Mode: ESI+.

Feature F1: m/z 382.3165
81.0700 32 C6H9+
85.0285 17 C4H5O2+
93.0700 25 C7H9+
95.0492 18 C6H7O+
95.0855 30 C7H11+
99.0440 33 C5H7O2+
105.0699 24 C8H9+
107.0856 29 C8H11+
109.0649 18 C7H9O+
109.1012 25 C8H13+
115.1118 62 C7H15O+
117.0910 47 C6H13O2+
119.0854 21 C9H11+
121.1011 22 C9H13+
131.0856 28 C10H11+
133.1012 19 C10H13+
135.0804 17 C9H11O+
145.1011 18 C11H13+
147.1169 16 C11H15+
149.0959 18 C10H13O+
155.1067 24 C9H15O2+
157.1012 22 C12H13+
159.1167 18 C12H15+
171.1169 16 C13H15+
173.1535 100 C10H21O2+
245.1545 17
259.1693 15
273.1485 17
287.1642 28
305.1744 22
315.1588 25
333.1694 40
347.1844 18
347.2224 21
365.1955 24
365.2893 26 C19H41O6+ (NH3 lost)
Assignment: Ion C19H44NO6+, likely [M+NH4]+ of C19H40O6; structure open. Likely class: Organooxygen compounds. Eluted at 9.7 min.

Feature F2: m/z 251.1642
79.0544 9 C6H7+
81.0700 19 C6H9+
83.0855 9 C6H11+
85.0648 15 C5H9O+
91.0542 10 C7H7+
93.0699 18 C7H9+
95.0491 11 C6H7O+
95.0855 24 C7H11+
105.0698 11 C8H9+
107.0855 23 C8H11+
109.0647 11 C7H9O+
109.1012 21 C8H13+
119.0854 15 C9H11+
121.1011 21 C9H13+
123.0804 11 C8H11O+
123.1165 12 C9H15+
131.0853 14 C10H11+
133.1012 15 C10H13+
135.0802 15 C9H11O+
135.1167 14 C10H15+
145.1011 15 C11H13+
147.1167 8 C11H15+
149.0961 11 C10H13O+
159.1168 14 C12H15+ (C3H8O3 lost)
163.0752 9 C10H11O2+ (C5H12O lost)
163.1120 10 C11H15O+ (C4H8O2 lost)
173.1326 18 C13H17+ (C2H6O3 lost)
177.0919 9 C11H13O2+ (C4H10O lost)
177.1277 14 C12H17O+ (C3H6O2 lost)
191.1068 13 C12H15O2+ (C3H8O lost)
191.1435 24 C13H19O+ (C2H4O2 lost)
195.1015 39 C11H15O3+ (C4H8 lost)
219.1380 33 C14H19O2+ (CH4O lost)
233.1456 25
233.1897 13
251.1632 100 C15H23O3+ (precursor)
Assignment: Ion C15H23O3+, likely [M+H]+ of C15H22O3; structure open. Eluted at 9.8 min.

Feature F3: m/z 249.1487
81.0700 5 C6H9+
85.0648 59 C5H9O+
95.0855 5 C7H11+
113.0232 8 C5H5O3+
119.0855 4 C9H11+
121.1011 18 C9H13+
135.0803 14 C9H11O+
137.1324 6 C10H17+
149.0597 13 C9H9O2+
161.1325 7 C12H17+ (C3H4O3 lost)
175.0754 8 C11H11O2+ (C4H10O lost)
175.1116 11 C12H15O+ (C3H6O2 lost)
179.0701 39 C10H11O3+ (C5H10 lost)
189.1272 9 C13H17O+ (C2H4O2 lost)
193.0858 7 C11H13O3+ (C4H8 lost)
203.1430 6 C14H19O+ (CH2O2 lost)
213.1273 7 C15H17O+ (2 H2O lost)
231.1380 100 C15H19O2+ (H2O lost)
249.1484 97 C15H21O3+ (precursor)
Assignment: Ion C15H21O3+, likely [M+H]+ of C15H20O3; structure open. Eluted at 9.8 min.

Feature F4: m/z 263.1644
81.0701 10 C6H9+
93.0699 9 C7H9+
95.0856 10 C7H11+
105.0699 8 C8H9+
107.0855 16 C8H11+
109.0649 8 C7H9O+
109.1012 9 C8H13+
119.0855 12 C9H11+
121.1011 7 C9H13+
123.0441 8 C7H7O2+
133.1012 10 C10H13+
135.0803 8 C9H11O+
143.0855 7 C11H11+
145.1011 7 C11H13+
147.0805 10 C10H11O+
147.1166 7 C11H15+
149.0962 9 C10H13O+
157.1014 9 C12H13+
161.0961 9 C11H13O+
161.1327 6 C12H17+
171.1166 7 C13H15+ (C3H8O3 lost)
175.0756 12 C11H11O2+ (C5H12O lost)
175.1117 8 C12H15O+ (C4H8O2 lost)
175.1484 7 C13H19+ (C3H4O3 lost)
185.1324 8 C14H17+ (C2H6O3 lost)
189.0912 7 C12H13O2+ (C4H10O lost)
189.1273 12 C13H17O+ (C3H6O2 lost)
197.0807 23
199.0520 8
203.1069 9 C13H15O2+ (C3H8O lost)
203.1431 20 C14H19O+ (C2H4O2 lost)
207.1018 13 C12H15O3+ (C4H8 lost)
217.1588 7 C15H21O+ (CH2O2 lost)
231.1380 27 C15H19O2+ (CH4O lost)
245.1535 10 C16H21O2+ (H2O lost)
263.1647 100 C16H23O3+ (precursor)
Assignment: The ion is C16H23O3+. Eluted at 9.8 min.

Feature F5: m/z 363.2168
81.0700 69 C6H9+
91.0541 41 C7H7+
93.0699 54 C7H9+
95.0491 54 C6H7O+
95.0855 100 C7H11+
97.0648 52 C6H9O+
105.0699 57 C8H9+
107.0855 82 C8H11+
109.0648 59 C7H9O+
109.1012 68 C8H13+
119.0855 58 C9H11+
121.0647 39 C8H9O+
121.1011 66 C9H13+
123.0804 45 C8H11O+
125.0960 47 C8H13O+
131.0851 42 C10H11+
133.1013 53 C10H13+
135.0805 38 C9H11O+
145.1011 55 C11H13+
149.0960 49 C10H13O+
151.0754 74 C9H11O2+
157.1010 35 C12H13+
159.1169 44 C12H15+
161.0963 33 C11H13O+
171.1166 45 C13H15+
173.0957 37 C12H13O+
183.1169 44 C14H15+
187.1113 40 C13H15O+
201.1277 35 C14H17O+
229.1229 43 C15H17O2+
271.1694 38 C18H23O2+ (C3H8O3 lost)
285.1848 39 C19H25O2+ (C2H6O3 lost)
313.1798 67 C20H25O3+ (CH6O2 lost)
331.1905 72 C20H27O4+ (CH4O lost)
345.2068 35 C21H29O4+ (H2O lost)
363.2152 92 C21H31O5+ (precursor)
Assignment: Ion C21H31O5+, likely [M+H]+ of C21H30O5; structure open. Eluted at 9.8 min.

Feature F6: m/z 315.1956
81.0700 30 C6H9+
93.0698 28 C7H9+
95.0490 19 C6H7O+
95.0855 31 C7H11+
105.0698 24 C8H9+
107.0854 27 C8H11+
109.0648 18 C7H9O+
109.1011 21 C8H13+
119.0856 24 C9H11+
121.1012 35 C9H13+
127.0753 16 C7H11O2+
131.0853 20 C10H11+
133.1011 21 C10H13+
135.0803 19 C9H11O+
143.0855 17 C11H11+
145.1011 23 C11H13+
149.0961 25 C10H13O+
157.1013 21 C12H13+
159.1168 25 C12H15+
161.0958 17 C11H13O+
167.1065 21 C10H15O2+
171.1168 22 C13H15+
173.1325 17 C13H17+
187.1114 21 C13H15O+
201.1271 21 C14H17O+
213.1273 18 C15H17O+
229.1225 17 C15H17O2+ (C5H10O lost)
233.1539 22 C15H21O2+ (C5H6O lost)
255.1139 25
255.1383 17 C17H19O2+ (C3H8O lost)
265.0988 27
269.1897 19 C19H25O+ (CH2O2 lost)
297.0907 21
297.1850 45 C20H25O2+ (H2O lost)
300.0776 36
315.1955 100 C20H27O3+ (precursor)
Assignment: The ion is C20H27O3+. Eluted at 9.8 min.

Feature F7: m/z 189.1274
143.0855 4 C11H11+ (C2H6O lost)
145.1011 14 C11H13+ (C2H4O lost)
147.1167 4 C11H15+ (C2H2O lost)
156.0934 34 C12H12+•
159.1168 21 C12H15+ (CH2O lost)
171.1167 85 C13H15+ (H2O lost)
174.1037 5
189.1272 100 C13H17O+ (precursor)
Assignment: The ion is C13H17O+. Eluted at 9.8 min.

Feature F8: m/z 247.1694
93.0698 2 C7H9+
95.0855 2 C7H11+
105.0699 2 C8H9+
107.0855 2 C8H11+
119.0855 4 C9H11+
125.0961 2 C8H13O+
131.0855 3 C10H11+
135.0803 2 C9H11O+
137.0961 14 C9H13O+
145.0648 9 C10H9O+
145.1012 9 C11H13+
149.0961 5 C10H13O+ (C6H10O lost)
151.1118 4 C10H15O+ (C6H8O lost)
155.0856 2
158.0726 3
159.0805 5 C11H11O+ (C5H12O lost)
159.1167 2 C12H15+ (C4H8O2 lost)
161.0961 2 C11H13O+ (C5H10O lost)
173.0961 34 C12H13O+ (C4H10O lost)
173.1309 2
187.1116 4 C13H15O+ (C3H8O lost)
187.1480 4 C14H19+ (C2H4O2 lost)
189.0909 4 C12H13O2+ (C4H10 lost)
191.1065 3 C12H15O2+ (C4H8 lost)
204.1143 2
205.1223 44 C13H17O2+ (C3H6 lost)
215.1428 7 C15H19O+ (CH4O lost)
219.1743 2 C15H23O+ (CO lost)
229.1586 2 C16H21O+ (H2O lost)
247.1693 100 C16H23O2+ (precursor)
Assignment: The ion is C16H23O2+. Eluted at 9.8 min.

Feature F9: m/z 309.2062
81.0700 34 C6H9+
83.0856 25 C6H11+
87.0441 11 C4H7O2+
93.0699 17 C7H9+
95.0855 41 C7H11+
105.0698 13 C8H9+
107.0855 21 C8H11+
109.0647 11 C7H9O+
109.1012 30 C8H13+
115.0390 100 C5H7O3+
119.0855 24 C9H11+
121.1010 21 C9H13+
123.1168 20 C9H15+
133.1011 40 C10H13+
135.1167 14 C10H15+
137.0597 37 C8H9O2+
137.0961 12 C9H13O+
147.1168 21 C11H15+
149.1324 15 C11H17+
151.1116 18 C10H15O+
153.0545 16 C8H9O3+
161.0960 15 C11H13O+
165.0546 39 C9H9O3+
175.1117 29 C12H15O+
179.1066 33 C11H15O2+
193.1222 91 C12H17O2+
197.0808 15 C10H13O4+
221.1171 52 C13H17O3+ (C5H12O lost)
225.1480 13 C13H21O3+ (C5H8O lost)
239.1276 13 C13H19O4+ (C5H10 lost)
249.1849 25 C16H25O2+ (C2H4O2 lost)
253.1433 28 C14H21O4+ (C4H8 lost)
277.1798 24 C17H25O3+ (CH4O lost)
281.2110 62 C17H29O3+ (CO lost)
291.1953 12 C18H27O3+ (H2O lost)
309.2060 15 C18H29O4+ (precursor)
Assignment: The ion is C18H29O4+. Eluted at 9.9 min.

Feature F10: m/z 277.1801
91.0542 10 C7H7+
93.0699 9 C7H9+
95.0855 7 C7H11+
105.0699 31 C8H9+
107.0855 15 C8H11+
119.0855 47 C9H11+
121.1011 11 C9H13+
123.0804 10 C8H11O+
131.0855 9 C10H11+
133.1011 100 C10H13+
143.0854 12 C11H11+
145.1012 15 C11H13+
147.0804 6 C10H11O+
149.0960 16 C10H13O+
157.1012 20 C12H13+
159.1168 30 C12H15+
161.0961 67 C11H13O+
161.1322 11 C12H17+
170.1090 6
171.1167 8 C13H15+
175.1118 12 C12H15O+
175.1478 7 C13H19+
185.1324 34 C14H17+ (C3H8O3 lost)
187.1116 8 C13H15O+ (C4H10O2 lost)
189.1273 6 C13H17O+ (C4H8O2 lost)
193.1222 14 C12H17O2+ (C5H8O lost)
199.1480 16 C15H19+ (C2H6O3 lost)
203.1067 7 C13H15O2+ (C4H10O lost)
203.1430 23 C14H19O+ (C3H6O2 lost)
217.1226 8 C14H17O2+ (C3H8O lost)
217.1582 7 C15H21O+ (C2H4O2 lost)
219.1377 6 C14H19O2+ (C3H6O lost)
221.1172 9 C13H17O3+ (C4H8 lost)
227.1426 7 C16H19O+ (CH6O2 lost)
245.1538 12 C16H21O2+ (CH4O lost)
277.1798 86 C17H25O3+ (precursor)
Assignment: The ion is C17H25O3+. Eluted at 9.9 min.

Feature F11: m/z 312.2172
81.0700 8 C6H9+
83.0857 5 C6H11+
88.0394 12 C3H6NO2+
93.0699 10 C7H9+
95.0856 11 C7H11+
97.0648 10 C6H9O+
98.0963 5 C6H12N+
100.0757 13 C5H10NO+
107.0855 10 C8H11+
109.1012 7 C8H13+
111.0804 11 C7H11O+
112.0758 4 C6H10NO+
121.1011 5 C9H13+
123.0804 6 C8H11O+
123.1168 5 C9H15+
125.0962 13 C8H13O+
135.1168 24 C10H15+
140.0704 25 C7H10NO2+
141.1273 11 C9H17O+
145.1012 5 C11H13+
152.1434 18 C10H18N+
153.1274 66 C10H17O+
155.1066 8 C9H15O2+
163.1118 5 C11H15O+
170.1539 75 C10H20NO+
212.1646 11 C12H22NO2+
230.1752 69 C12H24NO3+ (C5H6O lost)
245.1534 5 C16H21O2+ (CH9NO2 lost)
252.1959 100 C15H26NO2+ (C2H4O2 lost)
262.1805 5 C16H24NO2+ (CH6O2 lost)
263.1643 8 C16H23O3+ (CH7NO lost)
277.1800 9 C17H25O3+ (H2O + NH3 lost)
280.1912 8 C16H26NO3+ (CH4O lost)
294.2112 4
295.1904 7 C17H27O4+ (NH3 lost)
312.2162 9 C17H30NO4+ (precursor)
Assignment: The ion is C17H30NO4+. Eluted at 9.9 min.

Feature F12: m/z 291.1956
95.0855 4 C7H11+
107.0855 7 C8H11+
109.0648 8 C7H9O+
121.1011 6 C9H13+
123.0804 8 C8H11O+
135.0804 12 C9H11O+
141.0909 5 C8H13O2+
151.0754 6 C9H11O2+
173.1325 4 C13H17+
191.1430 100 C13H19O+
215.1433 5 C15H19O+ (C3H8O2 lost)
233.1538 5 C15H21O2+ (C3H6O lost)
273.1848 6 C18H25O2+ (H2O lost)
291.1955 24 C18H27O3+ (precursor)
Assignment: The ion is C18H27O3+. Eluted at 9.9 min.

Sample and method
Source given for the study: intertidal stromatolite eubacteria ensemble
Mass spectrometer: Q Exactive
Study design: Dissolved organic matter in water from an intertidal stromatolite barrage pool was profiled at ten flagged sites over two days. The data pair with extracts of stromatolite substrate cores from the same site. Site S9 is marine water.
This injection: method: C18 reverse phase, positive ESI, Q Exactive; material: pool water (dissolved organic matter); setting: marine water; site: S9
Project: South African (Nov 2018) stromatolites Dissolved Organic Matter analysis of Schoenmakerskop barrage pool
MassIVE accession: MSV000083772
